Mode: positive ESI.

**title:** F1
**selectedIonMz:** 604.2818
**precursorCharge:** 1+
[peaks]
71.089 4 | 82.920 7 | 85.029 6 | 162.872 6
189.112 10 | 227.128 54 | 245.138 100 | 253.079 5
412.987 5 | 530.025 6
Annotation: C24H46NO16+; most likely C24H42O16 as [M+NH4]+. No structure assigned. RT = 4.1 min.
Assigned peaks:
- 245.138 C12H21O5+
- 227.128 C12H19O4+
- 189.112 C9H17O4+
- 85.029 C4H5O2+

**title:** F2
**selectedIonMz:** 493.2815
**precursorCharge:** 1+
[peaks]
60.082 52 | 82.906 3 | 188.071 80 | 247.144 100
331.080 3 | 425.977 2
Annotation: Composition C28H37N4O4+; not identified further. RT = 3.7 min.
Assigned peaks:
- 247.144 C14H19N2O2+
- 188.071 C11H10NO2+
- 60.082 C3H10N+

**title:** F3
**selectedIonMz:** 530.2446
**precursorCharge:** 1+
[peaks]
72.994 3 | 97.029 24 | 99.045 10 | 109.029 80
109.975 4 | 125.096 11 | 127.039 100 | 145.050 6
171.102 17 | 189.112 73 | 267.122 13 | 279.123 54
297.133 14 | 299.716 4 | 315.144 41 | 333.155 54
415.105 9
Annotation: C21H40NO14+; most likely C21H36O14 as [M+NH4]+. No structure assigned. RT = 4.3 min.
Assigned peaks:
- 333.155 C15H25O8+ (C6H15NO6 lost)
- 279.123 C15H19O5+
- 267.122 C14H19O5+
- 189.112 C9H17O4+
- 171.102 C9H15O3+
- 145.050 C6H9O4+
- 127.039 C6H7O3+
- 125.096 C8H13O+
- 109.029 C6H5O2+
- 99.045 C5H7O2+
- 97.029 C5H5O2+

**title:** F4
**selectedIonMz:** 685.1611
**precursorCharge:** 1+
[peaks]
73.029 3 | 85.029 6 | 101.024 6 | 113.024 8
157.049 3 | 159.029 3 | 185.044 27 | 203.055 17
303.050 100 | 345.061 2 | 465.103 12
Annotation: C29H33O19+; most likely C29H32O19 as [M+H]+. No structure assigned. Class: Flavonoids. RT = 3.6 min.
Assigned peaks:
- 465.103 C21H21O12+
- 303.050 C15H11O7+
- 203.055 C8H11O6+
- 185.044 C8H9O5+
- 113.024 C5H5O3+
- 101.024 C4H5O3+
- 85.029 C4H5O2+

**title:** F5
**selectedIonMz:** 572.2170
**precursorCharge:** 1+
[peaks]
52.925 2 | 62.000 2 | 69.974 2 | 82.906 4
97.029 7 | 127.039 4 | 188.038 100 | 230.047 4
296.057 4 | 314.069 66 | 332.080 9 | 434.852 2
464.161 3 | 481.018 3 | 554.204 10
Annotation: Unknown. RT = 4.8 min

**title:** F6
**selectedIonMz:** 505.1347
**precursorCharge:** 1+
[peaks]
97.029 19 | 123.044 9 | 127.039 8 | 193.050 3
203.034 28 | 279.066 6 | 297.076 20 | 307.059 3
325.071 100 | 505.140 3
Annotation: Composition C24H25O12+; not identified further. RT = 3.9 min.
Assigned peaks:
- 505.140 C24H25O12+ precursor
- 325.071 C18H13O6+ (C6H12O6 lost)
- 297.076 C17H13O5+
- 279.066 C17H11O4+
- 203.034 C11H7O4+
- 127.039 C6H7O3+
- 123.044 C7H7O2+
- 97.029 C5H5O2+

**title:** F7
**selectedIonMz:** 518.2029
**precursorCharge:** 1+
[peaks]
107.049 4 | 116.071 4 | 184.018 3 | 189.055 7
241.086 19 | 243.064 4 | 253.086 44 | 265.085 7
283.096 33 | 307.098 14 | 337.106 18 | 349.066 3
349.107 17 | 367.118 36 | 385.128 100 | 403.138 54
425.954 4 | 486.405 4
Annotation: Unknown. RT = 3.9 min

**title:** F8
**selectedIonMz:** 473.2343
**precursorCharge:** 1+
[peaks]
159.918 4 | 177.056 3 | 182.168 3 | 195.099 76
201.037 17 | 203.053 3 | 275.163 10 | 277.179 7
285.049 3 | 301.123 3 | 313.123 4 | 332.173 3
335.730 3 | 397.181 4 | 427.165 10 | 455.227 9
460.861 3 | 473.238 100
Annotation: C21H38NaO10+; most likely C21H38O10 as [M+Na]+. No structure assigned. RT = 4.2 min.
Assigned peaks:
- 473.238 C21H38NaO10+ precursor
- 455.227 C21H36NaO9+ (H2O lost)
- 277.179 C15H26NaO3+ (C6H12O7 lost)
- 275.163 C15H24NaO3+ (C6H14O7 lost)
- 203.053 C6H12NaO6+
- 201.037 C6H10NaO6+
- 195.099 C9H16NaO3+

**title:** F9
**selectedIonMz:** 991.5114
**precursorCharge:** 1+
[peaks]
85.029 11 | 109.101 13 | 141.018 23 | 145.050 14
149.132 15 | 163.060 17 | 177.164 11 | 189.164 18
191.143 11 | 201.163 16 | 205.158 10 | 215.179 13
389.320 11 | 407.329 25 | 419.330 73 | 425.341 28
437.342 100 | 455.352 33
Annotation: C48H79O21+; most likely C48H78O21 as [M+H]+. No structure assigned. RT = 4.6 min.
Assigned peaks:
- 455.352 C30H47O3+
- 437.342 C30H45O2+
- 425.341 C29H45O2+
- 419.330 C30H43O+
- 389.320 C29H41+
- 215.179 C16H23+
- 205.158 C14H21O+
- 201.163 C15H21+
- 191.143 C13H19O+
- 177.164 C13H21+
- 163.060 C6H11O5+
- 149.132 C11H17+
- 145.050 C6H9O4+
- 141.018 C6H5O4+
- 109.101 C8H13+
- 85.029 C4H5O2+

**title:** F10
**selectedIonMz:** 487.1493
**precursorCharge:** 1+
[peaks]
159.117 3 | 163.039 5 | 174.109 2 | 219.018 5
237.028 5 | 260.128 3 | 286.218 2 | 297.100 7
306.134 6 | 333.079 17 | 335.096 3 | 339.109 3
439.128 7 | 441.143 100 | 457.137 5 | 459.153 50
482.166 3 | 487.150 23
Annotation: Unknown. RT = 4.1 min

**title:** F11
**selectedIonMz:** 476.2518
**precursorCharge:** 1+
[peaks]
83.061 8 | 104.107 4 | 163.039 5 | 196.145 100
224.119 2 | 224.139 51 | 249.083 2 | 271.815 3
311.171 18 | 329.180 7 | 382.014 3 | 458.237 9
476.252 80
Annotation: Unassigned. RT = 4.2 min

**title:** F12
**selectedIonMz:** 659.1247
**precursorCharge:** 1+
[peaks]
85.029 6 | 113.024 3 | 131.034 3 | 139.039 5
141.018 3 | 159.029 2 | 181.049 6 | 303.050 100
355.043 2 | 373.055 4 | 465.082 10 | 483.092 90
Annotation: C30H27O17+; most likely C30H26O17 as [M+H]+. No structure assigned. RT = 4.1 min.
Assigned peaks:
- 483.092 C24H19O11+ (C6H8O6 lost)
- 465.082 C24H17O10+ (C6H10O7 lost)
- 373.055 C18H13O9+
- 303.050 C15H11O7+
- 181.049 C9H9O4+
- 139.039 C7H7O3+
- 85.029 C4H5O2+

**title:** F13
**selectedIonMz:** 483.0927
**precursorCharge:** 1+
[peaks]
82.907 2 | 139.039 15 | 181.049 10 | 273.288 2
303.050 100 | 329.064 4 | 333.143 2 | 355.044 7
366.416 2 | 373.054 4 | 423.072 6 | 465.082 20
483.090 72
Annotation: C24H19O11+; most likely C24H18O11 as [M+H]+. No structure assigned. RT = 4.1 min.
Assigned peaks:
- 483.090 C24H19O11+ precursor
- 465.082 C24H17O10+ (H2O lost)
- 423.072 C22H15O9+ (C2H4O2 lost)
- 355.044 C18H11O8+ (C6H8O3 lost)
- 303.050 C15H11O7+ (C9H8O4 lost)
- 181.049 C9H9O4+
- 139.039 C7H7O3+

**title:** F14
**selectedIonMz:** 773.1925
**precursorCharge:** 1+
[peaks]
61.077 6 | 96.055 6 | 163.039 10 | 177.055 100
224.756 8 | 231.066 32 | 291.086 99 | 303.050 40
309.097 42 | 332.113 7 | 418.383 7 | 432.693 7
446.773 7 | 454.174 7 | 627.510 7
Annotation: C36H37O19+; most likely C36H36O19 as [M+H]+. No structure assigned. Class: Flavonoids. RT = 4.8 min.
Structure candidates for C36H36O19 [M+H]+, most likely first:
- COc1cc(C=CC(=O)OC2C(OCC3OC(Oc4c(-c5ccc(O)c(O)c5)oc5cc(O)cc(O)c5c4=O)C(O)C(O)C3O)OCC(O)C2O)ccc1O (16%)
- COc1cc(C=CC(=O)OCC2(O)COC(OC3C(Oc4c(-c5ccc(O)c(O)c5)oc5cc(O)cc(O)c5c4=O)OC(CO)C(O)C3O)C2O)ccc1O (in silico) (4%)
- not listed (80%)
Assigned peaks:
- 309.097 C15H17O7+
- 303.050 C15H11O7+
- 291.086 C15H15O6+
- 231.066 C13H11O4+
- 177.055 C10H9O3+
- 163.039 C9H7O3+

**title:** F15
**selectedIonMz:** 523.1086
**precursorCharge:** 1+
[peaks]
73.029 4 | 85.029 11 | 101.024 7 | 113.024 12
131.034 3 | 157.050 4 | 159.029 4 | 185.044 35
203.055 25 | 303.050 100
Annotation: C23H23O14+; most likely C23H22O14 as [M+H]+. No structure assigned. Class: Flavonoids. RT = 4.7 min.
Structure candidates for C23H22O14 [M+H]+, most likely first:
- O=C(OCCO)C1OC(Oc2c(-c3ccc(O)c(O)c3)oc3cc(O)cc(O)c3c2=O)C(O)C(O)C1O (in silico) (11%)
- not listed (89%)
Assigned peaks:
- 303.050 C15H11O7+
- 203.055 C8H11O6+
- 185.044 C8H9O5+
- 159.029 C6H7O5+
- 157.050 C7H9O4+
- 113.024 C5H5O3+
- 101.024 C4H5O3+
- 85.029 C4H5O2+
- 73.029 C3H5O2+

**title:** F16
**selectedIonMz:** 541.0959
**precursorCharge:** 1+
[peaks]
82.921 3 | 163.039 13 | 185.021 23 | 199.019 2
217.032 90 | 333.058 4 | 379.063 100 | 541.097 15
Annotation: C24H22NaO13+; most likely C24H22O13 as [M+Na]+. No structure assigned. RT = 5.1 min.
Assigned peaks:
- 541.097 C24H22NaO13+ precursor
- 379.063 C15H16NaO10+ (C9H6O3 lost)
- 333.058 C14H14NaO8+
- 217.032 C6H10NaO7+
- 185.021 C9H6NaO3+
- 163.039 C9H7O3+

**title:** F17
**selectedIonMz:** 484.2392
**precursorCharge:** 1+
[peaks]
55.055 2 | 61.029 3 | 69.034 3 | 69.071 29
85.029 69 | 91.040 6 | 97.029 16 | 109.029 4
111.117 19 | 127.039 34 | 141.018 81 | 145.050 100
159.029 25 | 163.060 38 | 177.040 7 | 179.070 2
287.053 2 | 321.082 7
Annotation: C20H38NO12+; most likely C20H34O12 as [M+NH4]+. No structure assigned. RT = 4.8 min.
Assigned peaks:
- 177.040 C6H9O6+
- 163.060 C6H11O5+
- 159.029 C6H7O5+
- 145.050 C6H9O4+
- 141.018 C6H5O4+
- 127.039 C6H7O3+
- 111.117 C8H15+
- 109.029 C6H5O2+
- 97.029 C5H5O2+
- 91.040 C3H7O3+
- 85.029 C4H5O2+
- 69.071 C5H9+

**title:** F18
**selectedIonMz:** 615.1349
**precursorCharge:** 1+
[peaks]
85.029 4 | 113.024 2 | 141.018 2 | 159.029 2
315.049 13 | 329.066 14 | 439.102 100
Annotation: Ion formula probably C29H27O15+. RT = 5.1 min.
Assigned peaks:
- 439.102 C23H19O9+ (C6H8O6 lost)
- 329.066 C17H13O7+
- 315.049 C16H11O7+

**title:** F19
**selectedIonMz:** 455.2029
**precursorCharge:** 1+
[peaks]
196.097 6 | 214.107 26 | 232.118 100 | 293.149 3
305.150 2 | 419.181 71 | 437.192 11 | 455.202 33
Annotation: Best formula C21H30N2O9 as [M+H]+; not identified further. RT = 3.8 min.
Assigned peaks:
- 455.202 C21H31N2O9+ precursor
- 437.192 C21H29N2O8+ (H2O lost)
- 419.181 C21H27N2O7+ (2 H2O lost)
- 232.118 C10H18NO5+
- 214.107 C10H16NO4+
- 196.097 C10H14NO3+

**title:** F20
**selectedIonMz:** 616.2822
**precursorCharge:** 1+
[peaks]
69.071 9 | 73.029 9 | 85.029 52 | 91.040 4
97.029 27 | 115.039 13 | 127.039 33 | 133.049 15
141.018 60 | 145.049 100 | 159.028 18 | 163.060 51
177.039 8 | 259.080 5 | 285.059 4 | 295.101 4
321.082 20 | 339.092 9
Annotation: C25H46NO16+; most likely C25H42O16 as [M+NH4]+. No structure assigned. RT = 4.5 min.
Assigned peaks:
- 339.092 C12H19O11+
- 321.082 C12H17O10+
- 177.039 C6H9O6+
- 163.060 C6H11O5+
- 159.028 C6H7O5+
- 145.049 C6H9O4+
- 141.018 C6H5O4+
- 133.049 C5H9O4+
- 127.039 C6H7O3+
- 115.039 C5H7O3+
- 97.029 C5H5O2+
- 85.029 C4H5O2+
- 73.029 C3H5O2+
- 69.071 C5H9+

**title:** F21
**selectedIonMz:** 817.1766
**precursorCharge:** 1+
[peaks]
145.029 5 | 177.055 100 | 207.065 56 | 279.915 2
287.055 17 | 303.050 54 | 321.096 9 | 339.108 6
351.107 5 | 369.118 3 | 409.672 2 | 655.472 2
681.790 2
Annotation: No annotation. RT = 4.7 min

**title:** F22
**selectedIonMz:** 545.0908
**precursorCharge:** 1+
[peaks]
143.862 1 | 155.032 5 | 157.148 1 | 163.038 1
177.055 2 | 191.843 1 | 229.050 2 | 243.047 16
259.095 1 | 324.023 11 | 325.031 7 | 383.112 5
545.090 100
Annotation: C23H22NaO14+; most likely C23H22O14 as [M+Na]+. No structure assigned. Class: Flavonoids. RT = 4.7 min.
Structure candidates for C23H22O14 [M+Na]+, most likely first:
- O=C(CO)OCC1OC(Oc2c(-c3ccc(O)c(O)c3)oc3cc(O)cc(O)c3c2=O)C(O)C(O)C1O (in silico) (8%)
- O=CC(O)C(O)C(O)C(O)COC(=O)COc1c(-c2ccc(O)c(O)c2)oc2cc(O)cc(O)c2c1=O (6%)
- O=C(OCCO)C1OC(Oc2c(-c3ccc(O)c(O)c3)oc3cc(O)cc(O)c3c2=O)C(O)C(O)C1O (in silico) (3%)
- not listed (83%)
Assigned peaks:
- 545.090 C23H22NaO14+ precursor
- 325.031 C15H10NaO7+
- 324.023 C15H9NaO7+•
- 259.095 C13H16NaO4+
- 243.047 C8H12NaO7+
- 229.050 C13H9O4+
- 177.055 C10H9O3+
- 163.038 C9H7O3+
- 155.032 C5H8NaO4+

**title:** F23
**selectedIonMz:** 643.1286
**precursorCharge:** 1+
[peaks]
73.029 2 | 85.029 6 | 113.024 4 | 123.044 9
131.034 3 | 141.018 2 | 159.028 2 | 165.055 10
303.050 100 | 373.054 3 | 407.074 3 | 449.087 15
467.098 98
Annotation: C30H27O16+; most likely C30H26O16 as [M+H]+. No structure assigned. RT = 4.4 min.
Assigned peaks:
- 467.098 C24H19O10+ (C6H8O6 lost)
- 449.087 C24H17O9+ (C6H10O7 lost)
- 303.050 C15H11O7+
- 165.055 C9H9O3+
- 123.044 C7H7O2+
- 85.029 C4H5O2+

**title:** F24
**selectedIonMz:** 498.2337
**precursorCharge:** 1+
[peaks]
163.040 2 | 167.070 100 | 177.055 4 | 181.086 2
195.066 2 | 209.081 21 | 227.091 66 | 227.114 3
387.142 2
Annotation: C24H36NO10+; most likely C24H32O10 as [M+NH4]+. No structure assigned. RT = 3.7 min.
Assigned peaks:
- 227.091 C11H15O5+
- 209.081 C11H13O4+
- 167.070 C9H11O3+

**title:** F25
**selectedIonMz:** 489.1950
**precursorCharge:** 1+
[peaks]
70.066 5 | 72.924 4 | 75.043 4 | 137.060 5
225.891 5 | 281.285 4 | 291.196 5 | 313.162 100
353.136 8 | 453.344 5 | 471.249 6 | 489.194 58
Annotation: Unknown. RT = 5.0 min

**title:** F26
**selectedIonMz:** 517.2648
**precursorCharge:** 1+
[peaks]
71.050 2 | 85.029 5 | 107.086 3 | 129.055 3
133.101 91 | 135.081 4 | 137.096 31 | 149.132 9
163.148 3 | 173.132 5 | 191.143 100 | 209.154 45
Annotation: Composition C25H41O11+; not identified further. Class: Fatty Acyls. RT = 4.5 min.
Assigned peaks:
- 209.154 C13H21O2+
- 191.143 C13H19O+
- 173.132 C13H17+
- 149.132 C11H17+
- 137.096 C9H13O+
- 133.101 C10H13+
- 85.029 C4H5O2+

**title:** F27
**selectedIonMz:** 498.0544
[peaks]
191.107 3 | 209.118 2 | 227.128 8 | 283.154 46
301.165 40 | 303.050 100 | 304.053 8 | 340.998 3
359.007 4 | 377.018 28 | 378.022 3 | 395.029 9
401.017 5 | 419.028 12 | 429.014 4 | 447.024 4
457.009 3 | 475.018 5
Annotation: Unknown. RT = 4.6 min

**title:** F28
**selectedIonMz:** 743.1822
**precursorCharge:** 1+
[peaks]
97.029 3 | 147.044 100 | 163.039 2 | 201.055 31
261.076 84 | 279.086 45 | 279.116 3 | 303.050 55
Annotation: Composition C35H35O18+; not identified further. Class: Flavonoids. RT = 4.7 min.
Assigned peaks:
- 303.050 C15H11O7+
- 279.086 C14H15O6+
- 261.076 C14H13O5+
- 201.055 C12H9O3+
- 147.044 C9H7O2+

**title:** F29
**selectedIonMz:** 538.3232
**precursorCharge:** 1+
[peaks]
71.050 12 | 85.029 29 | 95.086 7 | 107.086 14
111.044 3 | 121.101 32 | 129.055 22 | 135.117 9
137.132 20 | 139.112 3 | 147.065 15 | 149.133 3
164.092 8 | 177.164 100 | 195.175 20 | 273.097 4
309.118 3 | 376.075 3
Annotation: Level 3: related to the [M+NH4]+ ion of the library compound, CC(O)C=CC1C(C)CC(OC2OC(COC3OCC(O)(CO)C3O)C(O)C(O)C2O)CC1(C)C, with +CH2 (+14.0157 Da). Likely C25H44O11, observed as [M+NH4]+. Suggests one more CH2 (methylated form or homolog). The link is tentative. RT = 4.5 min.
Assigned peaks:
- 309.118 C12H21O9+
- 273.097 C12H17O7+
- 195.175 C13H23O+
- 177.164 C13H21+
- 164.092 C6H14NO4+
- 149.133 C11H17+
- 147.065 C6H11O4+
- 137.132 C10H17+
- 135.117 C10H15+
- 129.055 C6H9O3+
- 121.101 C9H13+
- 111.044 C6H7O2+
- 107.086 C8H11+
- 95.086 C7H11+
- 85.029 C4H5O2+
- 71.050 C4H7O+

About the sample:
Source: Arachis hypogaea
Mass spectrometer: Orbitrap Fusion
Run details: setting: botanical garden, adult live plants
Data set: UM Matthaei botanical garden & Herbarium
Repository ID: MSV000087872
